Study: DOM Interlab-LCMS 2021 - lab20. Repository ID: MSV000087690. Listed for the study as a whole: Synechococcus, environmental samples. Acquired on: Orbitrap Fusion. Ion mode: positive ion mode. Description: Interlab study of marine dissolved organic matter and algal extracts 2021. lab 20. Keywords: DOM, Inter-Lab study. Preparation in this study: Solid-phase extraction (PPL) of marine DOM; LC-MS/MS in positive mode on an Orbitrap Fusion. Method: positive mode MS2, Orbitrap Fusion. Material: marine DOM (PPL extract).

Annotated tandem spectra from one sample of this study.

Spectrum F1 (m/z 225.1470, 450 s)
{"data": [[121.1003,8.2,"C9H13+ (C4H8O3 lost)"],[123.0795,8.5,"C8H11O+ (C5H10O2 lost)"],[125.0951,15.8,"C8H13O+ (C5H8O2 lost)"],[131.0846,5.5,"C10H11+ (C3H10O3 lost)"],[133.0638,9.7],[133.1001,14.3,"C10H13+ (C3H8O3 lost)"],[137.0585,5.8,"C8H9O2+ (C5H12O lost)"],[137.0950,5.8,"C9H13O+ (C4H8O2 lost)"],[147.0793,5.2,"C10H11O+ (C3H10O2 lost)"],[147.1156,24.9,"C11H15+ (C2H6O3 lost)"],[149.0950,11.1,"C10H13O+ (C3H8O2 lost)"],[151.1105,15.5,"C10H15O+ (C3H6O2 lost)"],[161.1312,20.7,"C12H17+ (CH2O2 + H2O lost)"],[165.0897,8.0,"C10H13O2+ (C3H8O lost)"],[165.1261,20.1,"C11H17O+ (C2H4O2 lost)"],[171.1154,8.5,"C13H15+ (3 H2O lost)"],[179.1416,19.5,"C12H19O+ (CH2O2 lost)"],[189.1258,11.6,"C13H17O+ (2 H2O lost)"],[193.1207,14.8,"C12H17O2+ (CH4O lost)"],[197.1520,63.0,"C12H21O2+ (CO lost)"],[207.1363,41.0,"C13H19O2+ (H2O lost)"],[225.1467,100.0,"precursor"]]}
Call: Composition C13H21O3+; not identified further.

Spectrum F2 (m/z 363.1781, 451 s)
{"data": [[143.0691,9.9,"C7H11O3+"],[171.1155,8.3,"C13H15+ (C7H12O6 lost)"],[215.1046,7.9,"C14H15O2+ (C6H12O4 lost)"],[225.1254,10.2,"C16H17O+ (C4H10O5 lost)"],[239.1416,10.1,"C17H19O+ (C3H8O5 lost)"],[243.0996,8.3,"C15H15O3+ (C5H12O3 lost)"],[243.1358,11.5,"C16H19O2+ (C4H8O4 lost)"],[253.1202,7.7,"C17H17O2+ (C3H10O4 lost)"],[257.1517,12.4,"C17H21O2+ (C3H6O4 lost)"],[271.1310,13.5,"C17H19O3+ (C3H8O3 lost)"],[271.1674,10.0,"C18H23O2+ (C2H4O4 lost)"],[285.1463,24.4,"C18H21O3+ (C2H6O3 lost)"],[289.1415,7.7,"C17H21O4+ (C3H6O2 lost)"],[299.1620,14.1,"C19H23O3+ (CH2O2 + H2O lost)"],[303.1568,15.6,"C18H23O4+ (C2H4O2 lost)"],[313.1412,13.2,"C19H21O4+ (CH6O2 lost)"],[317.1720,15.5,"C19H25O4+ (CH2O2 lost)"],[327.1567,10.9,"C20H23O4+ (2 H2O lost)"],[331.1511,17.3,"C19H23O5+ (CH4O lost)"],[345.1667,24.8,"C20H25O5+ (H2O lost)"],[345.2023,11.8],[363.1762,100.0,"precursor"]]}
Call: Likely formula C20H26O6 ([M+H]+, ion C20H27O6+).

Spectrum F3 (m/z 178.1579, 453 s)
{"data": [[120.0799,2.5,"C8H10N+ (C4H10 lost)"],[133.1001,16.8,"C10H13+ (C2H7N lost)"],[134.0954,1.8,"C9H12N+ (C3H8 lost)"],[136.0745,0.6],[136.1110,2.0,"C9H14N+ (C3H6 lost)"],[137.0779,2.0],[148.1109,0.8,"C10H14N+ (C2H6 lost)"],[149.1188,0.7],[160.1108,0.5],[162.1264,14.6,"C11H16N+ (CH4 lost)"],[163.1340,0.5],[176.1420,9.0],[178.1575,100.0,"precursor"]]}
Call: Likely formula C12H19N ([M+H]+, ion C12H20N+). Class: Benzene and substituted derivatives.
Possible structures for C12H19N [M+H]+ (probability): 2,6-Diisopropylaniline, CC(C)c1cccc(C(C)C)c1N (0.31); other (0.69)

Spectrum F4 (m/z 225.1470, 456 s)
{"data": [[121.1003,15.2,"C9H13+ (C4H8O3 lost)"],[123.0794,16.3,"C8H11O+ (C5H10O2 lost)"],[123.1158,11.6,"C9H15+ (C4H6O3 lost)"],[133.1001,28.2,"C10H13+ (C3H8O3 lost)"],[135.0793,9.5,"C9H11O+ (C4H10O2 lost)"],[137.0948,10.0,"C9H13O+ (C4H8O2 lost)"],[137.9698,11.3],[147.1156,57.5,"C11H15+ (C2H6O3 lost)"],[149.0947,11.9,"C10H13O+ (C3H8O2 lost)"],[151.1105,45.5,"C10H15O+ (C3H6O2 lost)"],[160.9856,14.7],[161.1311,18.9,"C12H17+ (CH2O2 + H2O lost)"],[165.0896,15.1,"C10H13O2+ (C3H8O lost)"],[165.1260,42.6,"C11H17O+ (C2H4O2 lost)"],[175.1104,17.5,"C12H15O+ (CH6O2 lost)"],[179.1416,17.7,"C12H19O+ (CH2O2 lost)"],[184.0013,11.2],[189.1258,12.3,"C13H17O+ (2 H2O lost)"],[193.1207,41.0,"C12H17O2+ (CH4O lost)"],[197.1518,12.2,"C12H21O2+ (CO lost)"],[207.1361,47.1,"C13H19O2+ (H2O lost)"],[225.1465,100.0,"precursor"]]}
Call: Composition C13H21O3+; not identified further.

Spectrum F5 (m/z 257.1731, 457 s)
{"data": [[121.1003,17.1,"C9H13+ (C5H12O4 lost)"],[123.0795,15.7,"C8H11O+ (C6H14O3 lost)"],[133.1002,18.9,"C10H13+ (C4H12O4 lost)"],[137.0950,11.9,"C9H13O+ (C5H12O3 lost)"],[147.1157,54.8,"C11H15+ (C3H10O4 lost)"],[151.1106,14.1,"C10H15O+ (C4H10O3 lost)"],[161.1313,22.5,"C12H17+ (C2H8O4 lost)"],[165.1261,26.5,"C11H17O+ (C3H8O3 lost)"],[169.1001,10.5,"C13H13+ (CH12O4 lost)"],[175.1104,18.7,"C12H15O+ (C2H10O3 lost)"],[175.1468,13.5,"C13H19+ (CH6O4 lost)"],[179.1417,19.7,"C12H19O+ (C2H6O3 lost)"],[189.1258,11.1,"C13H17O+ (CH8O3 lost)"],[193.1206,37.0,"C12H17O2+ (C2H8O2 lost)"],[193.1567,11.3,"C13H21O+ (CH2O2 + H2O lost)"],[197.0946,12.3],[197.1309,10.8],[207.1362,63.7,"C13H19O2+ (CH6O2 lost)"],[221.1520,11.6,"C14H21O2+ (2 H2O lost)"],[225.1467,100.0,"C13H21O3+ (CH4O lost)"],[239.1619,11.4,"C14H23O3+ (H2O lost)"],[257.1726,19.3,"precursor"]]}
Call: Composition C14H25O4+; not identified further. Another ion of the same compound would help confirm this.

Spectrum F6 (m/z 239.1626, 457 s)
{"data": [[121.1001,45.9,"C9H13+ (C5H10O3 lost)"],[123.0795,39.1,"C8H11O+ (C6H12O2 lost)"],[133.1002,85.4,"C10H13+ (C4H10O3 lost)"],[135.0792,26.1,"C9H11O+ (C5H12O2 lost)"],[135.1159,37.8,"C10H15+ (C4H8O3 lost)"],[137.0951,43.8,"C9H13O+ (C5H10O2 lost)"],[147.1156,43.3,"C11H15+ (C3H8O3 lost)"],[151.0740,30.0,"C9H11O2+ (C5H12O lost)"],[151.1104,36.3,"C10H15O+ (C4H8O2 lost)"],[161.0947,55.6,"C11H13O+ (C3H10O2 lost)"],[161.1312,65.7,"C12H17+ (C2H6O3 lost)"],[165.0897,75.0,"C10H13O2+ (C4H10O lost)"],[175.1466,45.5,"C13H19+ (CH2O2 + H2O lost)"],[179.0685,27.4],[179.1051,100.0,"C11H15O2+ (C3H8O lost)"],[179.1420,48.8,"C12H19O+ (C2H4O2 lost)"],[193.1205,25.5,"C12H17O2+ (C2H6O lost)"],[193.1572,33.5,"C13H21O+ (CH2O2 lost)"],[207.1003,43.5],[207.1362,82.7,"C13H19O2+ (CH4O lost)"],[221.1519,61.1,"C14H21O2+ (H2O lost)"],[239.1622,85.4,"precursor"]]}
Call: Composition C14H23O3+; not identified further.

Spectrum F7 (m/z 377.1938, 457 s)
{"data": [[148.0365,10.0],[238.2141,10.3],[239.1410,10.3,"C17H19O+ (C4H10O5 lost)"],[253.1200,10.3],[253.1567,10.0,"C18H21O+ (C3H8O5 lost)"],[257.1514,13.6,"C17H21O2+ (C4H8O4 lost)"],[271.1673,14.2,"C18H23O2+ (C3H6O4 lost)"],[274.1914,12.2,"C18H26O2+•"],[281.1513,12.5,"C19H21O2+ (C2H8O4 lost)"],[285.1464,17.3,"C18H21O3+ (C3H8O3 lost)"],[299.1622,27.8,"C19H23O3+ (C2H6O3 lost)"],[303.1569,10.9,"C18H23O4+ (C3H6O2 lost)"],[313.1776,14.0,"C20H25O3+ (CH2O2 + H2O lost)"],[317.1353,10.3,"C18H21O5+ (C3H8O lost)"],[317.1723,18.8,"C19H25O4+ (C2H4O2 lost)"],[327.1572,20.6,"C20H23O4+ (CH6O2 lost)"],[331.1872,15.0,"C20H27O4+ (CH2O2 lost)"],[341.1714,10.4,"C21H25O4+ (2 H2O lost)"],[345.1668,29.5,"C20H25O5+ (CH4O lost)"],[359.1459,15.6],[359.1822,32.1,"C21H27O5+ (H2O lost)"],[377.1917,100.0,"precursor"]]}
Call: Likely formula C21H28O6 ([M+H]+, ion C21H29O6+).

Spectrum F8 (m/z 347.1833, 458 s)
{"data": [[151.0741,17.7,"C9H11O2+ (C11H16O3 lost)"],[159.1153,10.4,"C12H15+ (C8H12O5 lost)"],[171.1155,9.8,"C13H15+ (C7H12O5 lost)"],[213.1258,12.5,"C15H17O+ (C5H10O4 lost)"],[227.1048,11.3,"C15H15O2+ (C5H12O3 lost)"],[227.1409,12.5,"C16H19O+ (C4H8O4 lost)"],[241.1201,12.7,"C16H17O2+ (C4H10O3 lost)"],[241.1563,11.9,"C17H21O+ (C3H6O4 lost)"],[255.1351,12.0,"C17H19O2+ (C3H8O3 lost)"],[269.1153,12.0,"C17H17O3+ (C3H10O2 lost)"],[269.1508,21.7,"C18H21O2+ (C2H6O3 lost)"],[273.1457,12.1,"C17H21O3+ (C3H6O2 lost)"],[283.1671,13.1,"C19H23O2+ (CH2O2 + H2O lost)"],[287.1245,11.7],[287.1620,24.3,"C18H23O3+ (C2H4O2 lost)"],[297.1459,12.3,"C19H21O3+ (CH6O2 lost)"],[301.1773,20.5,"C19H25O3+ (CH2O2 lost)"],[311.1613,11.6,"C20H23O3+ (2 H2O lost)"],[315.1564,18.3,"C19H23O4+ (CH4O lost)"],[329.1347,11.6],[329.1718,41.2,"C20H25O4+ (H2O lost)"],[347.1817,100.0,"precursor"]]}
Call: Composition C20H27O5+; not identified further.

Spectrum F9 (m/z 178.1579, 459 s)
{"data": [[120.0799,2.5,"C8H10N+ (C4H10 lost)"],[133.1001,16.4,"C10H13+ (C2H7N lost)"],[134.0954,1.7,"C9H12N+ (C3H8 lost)"],[136.0745,0.7],[136.1110,1.9,"C9H14N+ (C3H6 lost)"],[137.0779,1.8],[148.1109,1.1,"C10H14N+ (C2H6 lost)"],[149.1189,0.8],[160.1108,0.6],[162.1264,15.5,"C11H16N+ (CH4 lost)"],[176.1420,8.6],[178.1575,100.0,"precursor"]]}
Call: Likely formula C12H19N ([M+H]+, ion C12H20N+). Class: Benzene and substituted derivatives.
Possible structures for C12H19N [M+H]+ (probability): 2,6-Diisopropylaniline, CC(C)c1cccc(C(C)C)c1N (0.31); other (0.69)

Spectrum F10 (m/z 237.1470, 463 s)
{"data": [[121.1002,28.5,"C9H13+ (C5H8O3 lost)"],[123.0794,11.6,"C8H11O+ (C6H10O2 lost)"],[131.0846,25.2,"C10H11+ (C4H10O3 lost)"],[133.0999,17.6,"C10H13+ (C4H8O3 lost)"],[135.0794,24.4,"C9H11O+ (C5H10O2 lost)"],[135.1159,21.7,"C10H15+ (C4H6O3 lost)"],[137.0951,13.5,"C9H13O+ (C5H8O2 lost)"],[145.1000,19.7,"C11H13+ (C3H8O3 lost)"],[149.0949,32.7,"C10H13O+ (C4H8O2 lost)"],[149.1315,19.5,"C11H17+ (C3H4O3 lost)"],[159.1155,81.9,"C12H15+ (C2H6O3 lost)"],[163.0741,19.1,"C10H11O2+ (C4H10O lost)"],[163.1105,19.2,"C11H15O+ (C3H6O2 lost)"],[173.1311,13.6,"C13H17+ (CH2O2 + H2O lost)"],[177.0896,31.8,"C11H13O2+ (C3H8O lost)"],[177.1259,74.9,"C12H17O+ (C2H4O2 lost)"],[191.1051,12.8,"C12H15O2+ (C2H6O lost)"],[191.1415,25.8,"C13H19O+ (CH2O2 lost)"],[205.0841,11.3],[205.1206,100.0,"C13H17O2+ (CH4O lost)"],[219.1362,31.3,"C14H19O2+ (H2O lost)"],[237.1468,67.0,"precursor"]]}
Call: Composition C14H21O3+; not identified further.

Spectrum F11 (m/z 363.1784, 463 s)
{"data": [[148.0383,10.2],[215.1047,11.0,"C14H15O2+ (C6H12O4 lost)"],[225.1256,10.4,"C16H17O+ (C4H10O5 lost)"],[229.1205,12.9,"C15H17O2+ (C5H10O4 lost)"],[229.1414,15.1,"C12H21O4+ (C8H6O2 lost)"],[243.1361,14.2,"C16H19O2+ (C4H8O4 lost)"],[257.1154,10.5,"C16H17O3+ (C4H10O3 lost)"],[257.1513,15.6,"C17H21O2+ (C3H6O4 lost)"],[267.1361,12.2,"C18H19O2+ (C2H8O4 lost)"],[271.1312,13.5,"C17H19O3+ (C3H8O3 lost)"],[271.1680,10.0,"C18H23O2+ (C2H4O4 lost)"],[285.1461,26.9,"C18H21O3+ (C2H6O3 lost)"],[299.1614,11.1,"C19H23O3+ (CH2O2 + H2O lost)"],[301.2905,12.4],[303.1562,17.0,"C18H23O4+ (C2H4O2 lost)"],[313.1412,14.3,"C19H21O4+ (CH6O2 lost)"],[317.1721,18.5,"C19H25O4+ (CH2O2 lost)"],[327.1566,13.4,"C20H23O4+ (2 H2O lost)"],[331.1509,20.4,"C19H23O5+ (CH4O lost)"],[345.1671,26.9,"C20H25O5+ (H2O lost)"],[345.2038,13.4],[363.1763,100.0,"precursor"]]}
Call: Likely formula C20H26O6 ([M+H]+, ion C20H27O6+).

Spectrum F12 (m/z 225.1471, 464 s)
{"data": [[121.1003,4.4,"C9H13+ (C4H8O3 lost)"],[123.0795,11.4,"C8H11O+ (C5H10O2 lost)"],[123.1159,5.2,"C9H15+ (C4H6O3 lost)"],[129.0688,3.4],[131.0847,3.3],[133.0639,3.3],[133.1002,20.5,"C10H13+ (C3H8O3 lost)"],[137.0950,3.5],[147.0793,3.9],[147.1157,42.3,"C11H15+ (C2H6O3 lost)"],[149.0950,4.0],[151.0746,2.7],[151.1105,97.3,"C10H15O+ (C3H6O2 lost)"],[157.0999,4.9,"C12H13+ (CH8O3 lost)"],[160.9857,2.1],[165.0901,2.7],[165.1261,87.7,"C11H17O+ (C2H4O2 lost)"],[175.1103,39.5,"C12H15O+ (CH6O2 lost)"],[179.1414,3.5],[193.1207,100.0,"C12H17O2+ (CH4O lost)"],[207.1364,8.9,"C13H19O2+ (H2O lost)"],[225.1467,52.0,"precursor"]]}
Call: Composition C13H21O3+; not identified further.

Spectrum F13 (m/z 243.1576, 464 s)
{"data": [[121.1003,8.1,"C9H13+ (C4H10O4 lost)"],[123.0795,9.0,"C8H11O+ (C5H12O3 lost)"],[123.1159,10.5,"C9H15+ (C4H8O4 lost)"],[131.0846,3.3],[133.1002,17.9,"C10H13+ (C3H10O4 lost)"],[137.1315,4.4,"C10H17+ (C3H6O4 lost)"],[147.0792,3.1],[147.1157,52.3,"C11H15+ (C2H8O4 lost)"],[151.0744,3.5],[151.1105,28.7,"C10H15O+ (C3H8O3 lost)"],[157.1000,5.5,"C12H13+ (CH10O4 lost)"],[165.1261,82.1,"C11H17O+ (C2H6O3 lost)"],[175.1104,30.3,"C12H15O+ (CH8O3 lost)"],[183.1153,3.1],[183.1366,3.1],[193.1207,100.0,"C12H17O2+ (CH6O2 lost)"],[197.1311,3.8],[197.1521,6.6,"C12H21O2+ (CH2O2 lost)"],[207.1363,5.4,"C13H19O2+ (2 H2O lost)"],[211.1313,6.9,"C12H19O3+ (CH4O lost)"],[225.1467,32.4,"C13H21O3+ (H2O lost)"],[229.1417,3.5]]}
Call: Likely formula C13H22O4 ([M+H]+, ion C13H23O4+).

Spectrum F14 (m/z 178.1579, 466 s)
{"data": [[120.0799,2.7,"C8H10N+ (C4H10 lost)"],[133.1001,17.1,"C10H13+ (C2H7N lost)"],[134.0953,1.9,"C9H12N+ (C3H8 lost)"],[136.0744,0.5],[136.1110,1.8,"C9H14N+ (C3H6 lost)"],[137.0779,1.9],[148.1109,0.8,"C10H14N+ (C2H6 lost)"],[149.1188,0.9],[160.1107,0.6],[162.1264,14.8,"C11H16N+ (CH4 lost)"],[176.1420,8.8],[178.1575,100.0,"precursor"]]}
Call: Likely formula C12H19N ([M+H]+, ion C12H20N+). Class: Benzene and substituted derivatives.
Possible structures for C12H19N [M+H]+ (probability): 2,6-Diisopropylaniline, CC(C)c1cccc(C(C)C)c1N (0.31); other (0.69)

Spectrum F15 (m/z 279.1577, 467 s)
{"data": [[121.1003,3.3],[131.0844,3.6],[145.1001,4.7,"C11H13+ (C5H10O4 lost)"],[148.0374,3.5],[149.0221,100.0,"C8H5O3+ (C8H18O lost)"],[149.0584,4.7,"C9H9O2+ (C7H14O2 lost)"],[159.0793,3.5],[159.1153,5.0,"C12H15+ (C4H8O4 lost)"],[173.0950,4.6,"C12H13O+ (C4H10O3 lost)"],[173.1314,4.8,"C13H17+ (C3H6O4 lost)"],[187.1103,5.1,"C13H15O+ (C3H8O3 lost)"],[201.1258,7.0,"C14H17O+ (C2H6O3 lost)"],[205.1206,4.8,"C13H17O2+ (C3H6O2 lost)"],[219.0549,3.4],[219.1001,4.8,"C13H15O3+ (C3H8O lost)"],[219.1363,9.3,"C14H19O2+ (C2H4O2 lost)"],[229.1204,3.8],[233.1520,5.3,"C15H21O2+ (CH2O2 lost)"],[247.1311,9.4,"C15H19O3+ (CH4O lost)"],[261.1467,7.2,"C16H21O3+ (H2O lost)"],[261.1826,3.9],[279.1552,36.0,"precursor"]]}
Call: Composition C16H23O4+; not identified further. Class: Benzene and substituted derivatives.

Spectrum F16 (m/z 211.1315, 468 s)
{"data": [[121.1003,14.1,"C9H13+ (C3H6O3 lost)"],[123.0796,12.0,"C8H11O+ (C4H8O2 lost)"],[123.1159,20.9,"C9H15+ (C3H4O3 lost)"],[128.9498,7.2],[129.0690,12.0,"C10H9+ (C2H10O3 lost)"],[131.0845,9.3,"C10H11+ (C2H8O3 lost)"],[133.1002,24.7,"C10H13+ (C2H6O3 lost)"],[137.0951,7.6,"C9H13O+ (C3H6O2 lost)"],[137.9865,5.4],[147.1157,80.8,"C11H15+ (CH2O2 + H2O lost)"],[149.0950,5.7,"C10H13O+ (C2H6O2 lost)"],[151.0742,6.1,"C9H11O2+ (C3H8O lost)"],[151.1106,100.0,"C10H15O+ (C2H4O2 lost)"],[157.0999,24.7,"C12H13+ (3 H2O lost)"],[161.0948,26.2,"C11H13O+ (CH6O2 lost)"],[165.1261,28.2,"C11H17O+ (CH2O2 lost)"],[169.1001,5.6],[169.9760,8.8],[175.1104,28.2,"C12H15O+ (2 H2O lost)"],[179.1053,43.7,"C11H15O2+ (CH4O lost)"],[193.1208,16.5,"C12H17O2+ (H2O lost)"],[211.1313,18.2,"precursor"]]}
Call: Composition C12H19O3+; not identified further.

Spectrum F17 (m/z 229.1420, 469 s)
{"data": [[123.1159,2.6],[129.0689,4.6,"C10H9+ (C2H12O4 lost)"],[131.0846,2.3],[147.1157,100.0,"C11H15+ (CH6O4 lost)"],[149.0949,4.4,"C10H13O+ (C2H8O3 lost)"],[157.1000,25.7,"C12H13+ (H8O4 lost)"],[165.1261,46.1,"C11H17O+ (CH2O2 + H2O lost)"],[175.1104,32.3,"C12H15O+ (3 H2O lost)"],[183.1365,2.0],[193.1208,11.3,"C12H17O2+ (2 H2O lost)"],[211.1312,4.3,"C12H19O3+ (H2O lost)"],[229.1416,91.1,"precursor"]]}
Call: Composition C12H21O4+; not identified further.

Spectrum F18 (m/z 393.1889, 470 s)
{"data": [[175.0739,10.7,"C11H11O2+"],[218.1284,13.7,"C14H18O2+•"],[229.1207,8.3,"C15H17O2+ (C6H12O5 lost)"],[241.1201,10.7,"C16H17O2+ (C5H12O5 lost)"],[255.1357,17.4,"C17H19O2+ (C4H10O5 lost)"],[269.1515,13.3,"C18H21O2+ (C3H8O5 lost)"],[273.1461,11.5,"C17H21O3+ (C4H8O4 lost)"],[283.1304,10.2,"C18H19O3+ (C3H10O4 lost)"],[287.1617,11.8,"C18H23O3+ (C3H6O4 lost)"],[297.1464,10.6,"C19H21O3+ (C2H8O4 lost)"],[301.1417,16.9,"C18H21O4+ (C3H8O3 lost)"],[315.1564,18.6,"C19H23O4+ (C2H6O3 lost)"],[315.1933,8.8,"C20H27O3+ (CH2O4 lost)"],[329.1720,8.7,"C20H25O4+ (CH2O2 + H2O lost)"],[333.1654,12.9],[343.1512,19.7,"C20H23O5+ (CH6O2 lost)"],[347.1813,12.0],[357.1657,9.6],[361.1615,20.2,"C20H25O6+ (CH4O lost)"],[375.1775,22.9,"C21H27O6+ (H2O lost)"],[375.2115,12.0],[393.1862,100.0,"precursor"]]}
Call: Likely formula C21H28O7 ([M+H]+, ion C21H29O7+).

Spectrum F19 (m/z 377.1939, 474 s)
{"data": [[211.1097,11.1,"C15H15O+ (C6H14O5 lost)"],[229.1203,11.8,"C15H17O2+ (C6H12O4 lost)"],[253.1569,12.0,"C18H21O+ (C3H8O5 lost)"],[257.1155,10.2,"C16H17O3+ (C5H12O3 lost)"],[257.1520,15.6,"C17H21O2+ (C4H8O4 lost)"],[271.1671,16.1,"C18H23O2+ (C3H6O4 lost)"],[281.1514,13.8,"C19H21O2+ (C2H8O4 lost)"],[285.1099,10.7],[285.1461,17.2,"C18H21O3+ (C3H8O3 lost)"],[299.1619,35.4,"C19H23O3+ (C2H6O3 lost)"],[303.1561,14.1,"C18H23O4+ (C3H6O2 lost)"],[313.1777,16.2,"C20H25O3+ (CH2O2 + H2O lost)"],[317.1349,10.7,"C18H21O5+ (C3H8O lost)"],[317.1716,18.7,"C19H25O4+ (C2H4O2 lost)"],[327.1571,21.6,"C20H23O4+ (CH6O2 lost)"],[331.1880,12.8,"C20H27O4+ (CH2O2 lost)"],[341.1728,16.8,"C21H25O4+ (2 H2O lost)"],[345.1308,10.4],[345.1669,28.7,"C20H25O5+ (CH4O lost)"],[359.1441,10.5],[359.1823,32.3,"C21H27O5+ (H2O lost)"],[377.1918,100.0,"precursor"]]}
Call: Likely formula C21H28O6 ([M+H]+, ion C21H29O6+).

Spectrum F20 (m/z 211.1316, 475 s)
{"data": [[121.1003,7.2,"C9H13+ (C3H6O3 lost)"],[123.0796,31.6,"C8H11O+ (C4H8O2 lost)"],[123.1159,17.6,"C9H15+ (C3H4O3 lost)"],[128.9498,11.7],[133.1002,61.9,"C10H13+ (C2H6O3 lost)"],[137.0586,5.3,"C8H9O2+ (C4H10O lost)"],[137.0951,21.8,"C9H13O+ (C3H6O2 lost)"],[137.9865,7.7],[146.9601,8.4],[147.1156,15.7,"C11H15+ (CH2O2 + H2O lost)"],[151.0742,6.9,"C9H11O2+ (C3H8O lost)"],[151.1106,49.8,"C10H15O+ (C2H4O2 lost)"],[161.0948,11.2,"C11H13O+ (CH6O2 lost)"],[165.1261,19.0,"C11H17O+ (CH2O2 lost)"],[165.1624,13.0],[169.0998,4.9],[169.9759,11.5],[175.1104,5.7,"C12H15O+ (2 H2O lost)"],[179.1054,24.4,"C11H15O2+ (CH4O lost)"],[183.1365,100.0,"C11H19O2+ (CO lost)"],[193.1207,13.0,"C12H17O2+ (H2O lost)"],[211.1312,51.3,"precursor"]]}
Call: Composition C12H19O3+; not identified further.

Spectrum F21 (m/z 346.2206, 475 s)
{"data": [[121.1004,5.2,"C9H13+"],[127.0742,8.6,"C7H11O2+"],[137.0585,4.9,"C8H9O2+"],[137.0948,6.2,"C9H13O+"],[155.0691,8.1,"C8H11O3+ (C9H21NO3 lost)"],[159.1153,6.3,"C12H15+ (C5H17NO6 lost)"],[191.1414,6.2],[201.1256,8.6,"C14H17O+ (C3H15NO5 lost)"],[209.1518,8.9,"C13H21O2+ (C4H11NO4 lost)"],[219.1363,13.1,"C14H19O2+ (C3H13NO4 lost)"],[229.1198,6.4,"C15H17O2+ (C2H15NO4 lost)"],[237.1468,43.9,"C14H21O3+ (C3H11NO3 lost)"],[247.1312,18.2,"C15H19O3+ (C2H13NO3 lost)"],[254.2459,9.3],[265.1413,100.0,"C15H21O4+ (C2H11NO2 lost)"],[279.1569,16.6,"C16H23O4+ (CH9NO2 lost)"],[287.1618,5.6],[297.1674,8.1,"C16H25O5+ (CH7NO lost)"],[305.1339,5.7],[305.1715,13.4],[328.1955,5.8],[329.1719,7.8]]}
Call: Likely formula C17H28O6 ([M+NH4]+, ion C17H32NO6+).

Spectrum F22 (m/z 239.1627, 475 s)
{"data": [[121.1004,17.3,"C9H13+ (C5H10O3 lost)"],[123.0797,26.5,"C8H11O+ (C6H12O2 lost)"],[133.1002,34.9,"C10H13+ (C4H10O3 lost)"],[137.0950,35.4,"C9H13O+ (C5H10O2 lost)"],[147.1156,32.8,"C11H15+ (C3H8O3 lost)"],[148.0354,20.7],[151.0743,28.5,"C9H11O2+ (C5H12O lost)"],[151.1105,17.1,"C10H15O+ (C4H8O2 lost)"],[161.0946,20.1,"C11H13O+ (C3H10O2 lost)"],[161.1313,47.2,"C12H17+ (C2H6O3 lost)"],[165.0898,40.2,"C10H13O2+ (C4H10O lost)"],[179.1053,47.0,"C11H15O2+ (C3H8O lost)"],[179.1416,47.3,"C12H19O+ (C2H4O2 lost)"],[189.1256,27.6,"C13H17O+ (CH6O2 lost)"],[193.1211,25.6,"C12H17O2+ (C2H6O lost)"],[193.1570,25.7,"C13H21O+ (CH2O2 lost)"],[197.0794,24.7],[207.1363,84.8,"C13H19O2+ (CH4O lost)"],[221.0948,22.9],[221.1155,22.4],[221.1516,46.6,"C14H21O2+ (H2O lost)"],[239.1623,100.0,"precursor"]]}
Call: Composition C14H23O3+; not identified further.

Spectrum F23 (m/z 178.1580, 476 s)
{"data": [[120.0799,2.3,"C8H10N+ (C4H10 lost)"],[122.0309,0.8],[133.1002,15.8,"C10H13+ (C2H7N lost)"],[134.0953,1.6,"C9H12N+ (C3H8 lost)"],[136.0747,0.5],[136.1110,1.9,"C9H14N+ (C3H6 lost)"],[137.0780,1.9],[148.1111,0.7,"C10H14N+ (C2H6 lost)"],[149.0222,1.9],[149.1187,0.7],[150.0255,7.7],[160.1109,0.6],[162.1264,14.3,"C11H16N+ (CH4 lost)"],[163.1344,0.5],[176.1420,8.3],[178.1575,100.0,"precursor"]]}
Call: Likely formula C12H19N ([M+H]+, ion C12H20N+). Class: Benzene and substituted derivatives.
Possible structures for C12H19N [M+H]+ (probability): 2,6-Diisopropylaniline, CC(C)c1cccc(C(C)C)c1N (0.30); other (0.70)

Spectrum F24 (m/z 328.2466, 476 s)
{"data": [[123.0794,5.1,"C8H11O+"],[135.1155,4.0,"C10H15+ (C8H19NO4 lost)"],[140.1059,28.4,"C8H14NO+ (C10H20O3 lost)"],[141.0898,4.3],[145.0996,2.0],[155.1056,2.6],[158.1163,100.0,"C8H16NO2+ (C10H18O2 lost)"],[176.1267,48.9,"C8H18NO3+ (C10H16O lost)"],[196.1681,3.9],[251.1261,3.1],[254.1226,2.3],[261.1465,2.3],[279.1206,2.4],[279.1565,3.3],[287.1245,3.8],[287.1615,5.1],[296.1322,2.1],[310.2353,13.4,"C18H32NO3+ (H2O lost)"],[311.1823,2.2],[311.2204,3.1],[328.2452,55.2,"precursor"]]}
Call: C18H33NO4, [M+H]+: CC(C)CC1NC(=O)CCCCCCCC(C)OC(=O)CC1O or an isomer (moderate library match).

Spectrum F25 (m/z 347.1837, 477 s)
{"data": [[145.0997,9.4,"C11H13+"],[148.0345,10.6],[157.0996,9.6,"C12H13+ (C8H14O5 lost)"],[171.1151,9.7,"C13H15+ (C7H12O5 lost)"],[199.1101,11.4,"C14H15O+ (C6H12O4 lost)"],[199.1461,9.3,"C15H19+ (C5H8O5 lost)"],[223.1461,9.7,"C17H19+ (C3H8O5 lost)"],[227.1043,9.8,"C15H15O2+ (C5H12O3 lost)"],[227.1411,12.9,"C16H19O+ (C4H8O4 lost)"],[241.1201,12.1,"C16H17O2+ (C4H10O3 lost)"],[241.1568,11.9,"C17H21O+ (C3H6O4 lost)"],[255.1362,13.3,"C17H19O2+ (C3H8O3 lost)"],[269.1515,15.6,"C18H21O2+ (C2H6O3 lost)"],[283.1671,14.3,"C19H23O2+ (CH2O2 + H2O lost)"],[287.1247,10.8,"C17H19O4+ (C3H8O lost)"],[287.1617,24.0,"C18H23O3+ (C2H4O2 lost)"],[297.1461,13.5,"C19H21O3+ (CH6O2 lost)"],[301.1771,21.2,"C19H25O3+ (CH2O2 lost)"],[311.1600,15.5],[315.1565,24.4,"C19H23O4+ (CH4O lost)"],[329.1724,28.4,"C20H25O4+ (H2O lost)"],[347.1815,100.0,"precursor"]]}
Call: Composition C20H27O5+; not identified further.
